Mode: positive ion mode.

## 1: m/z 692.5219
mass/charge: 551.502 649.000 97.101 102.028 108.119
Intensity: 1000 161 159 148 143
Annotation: Lipid: PE 32:0 (C37H74NO8P, [M+H]+). Only the total of carbons and double bonds is known. Eluted at 785 s. Energy setting: 30.
Peak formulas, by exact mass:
  97.101 C7H13+
  551.502 C35H67O4+ (loss of C2H8NO4P)

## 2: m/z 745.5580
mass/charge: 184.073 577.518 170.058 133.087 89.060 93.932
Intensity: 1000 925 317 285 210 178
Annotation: Unassigned. Eluted at 786 s. Energy setting: 30.

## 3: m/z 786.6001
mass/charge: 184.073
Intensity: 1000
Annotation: Composition C44H85NO8P+; not identified further. Likely class: Glycerophospholipids. Eluted at 784 s. Energy setting: 30.
Peak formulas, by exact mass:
  184.073 C5H15NO4P+

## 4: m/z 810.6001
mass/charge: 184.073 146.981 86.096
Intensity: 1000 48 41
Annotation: Likely formula C46H84NO8P ([M+H]+, ion C46H85NO8P+). Likely class: Glycerophospholipids. Eluted at 783 s. Energy setting: 30.
Peak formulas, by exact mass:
  86.096 C5H12N+
  184.073 C5H15NO4P+

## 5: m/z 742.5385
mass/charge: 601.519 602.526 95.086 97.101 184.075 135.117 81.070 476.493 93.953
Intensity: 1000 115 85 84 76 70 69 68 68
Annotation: Composition C41H77NO8P+; not identified further. Likely class: Glycerophospholipids. Eluted at 783 s. Energy setting: 30.
Peak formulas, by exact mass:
  81.070 C6H9+
  95.086 C7H11+
  97.101 C7H13+
  135.117 C10H15+
  184.075 C12H10NO+
  601.519 C39H69O4+ (loss of C2H8NO4P)
  602.526 C35H73NO4P+ (loss of C6H4O4)

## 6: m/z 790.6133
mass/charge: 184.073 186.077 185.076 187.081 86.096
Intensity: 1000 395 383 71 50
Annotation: No confident match or formula. Eluted at 786 s. Energy setting: 30.

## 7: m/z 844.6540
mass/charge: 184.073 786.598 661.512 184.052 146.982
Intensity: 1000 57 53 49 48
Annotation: No annotation. Eluted at 785 s. Energy setting: 30.

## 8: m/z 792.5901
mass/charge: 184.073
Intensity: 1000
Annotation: Lipid: PC O-38:6 (C46H82NO7P, [M+H]+). Only the total of carbons and double bonds is known. Eluted at 784 s. Energy setting: 30.
Peak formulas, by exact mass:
  184.073 C5H15NO4P+

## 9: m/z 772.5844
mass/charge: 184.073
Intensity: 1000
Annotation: Likely formula C43H82NO8P ([M+H]+, ion C43H83NO8P+). Likely class: Glycerophospholipids. Eluted at 784 s. Energy setting: 30.
Peak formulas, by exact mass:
  184.073 C5H15NO4P+

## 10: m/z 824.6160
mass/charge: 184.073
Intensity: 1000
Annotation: Likely formula C47H86NO8P ([M+H]+, ion C47H87NO8P+). Likely class: Glycerophospholipids. Eluted at 783 s. Energy setting: 30.
Peak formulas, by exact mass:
  184.073 C5H15NO4P+

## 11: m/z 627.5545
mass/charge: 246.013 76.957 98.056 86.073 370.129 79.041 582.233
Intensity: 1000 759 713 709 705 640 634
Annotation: Unknown. Eluted at 785 s. Energy setting: 30.

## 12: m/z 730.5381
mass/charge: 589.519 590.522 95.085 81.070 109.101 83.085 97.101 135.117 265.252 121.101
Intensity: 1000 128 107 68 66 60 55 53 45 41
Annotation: Lipid: PE 35:2 (C40H76NO8P, [M+H]+). Only the total of carbons and double bonds is known. Eluted at 783 s. Energy setting: 30.
Peak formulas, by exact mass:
  81.070 C6H9+
  83.085 C6H11+
  95.085 C7H11+
  97.101 C7H13+
  109.101 C8H13+
  121.101 C9H13+
  135.117 C10H15+
  265.252 C18H33O+
  589.519 C38H69O4+ (loss of C2H8NO4P)

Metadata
Organism: Caenorhabditis elegans
Mass spectrometer: Thermo Orbitrap ID-X Tribrid
Method: positive mode lipidomics, C18
Medium: NGM plates with OP50, 51 mM NaCl
Time: day 1 adult
Material: whole worms (day 1 adults)
Genotype: wild type
Sample: sample source: C.Elegans tissue
Project: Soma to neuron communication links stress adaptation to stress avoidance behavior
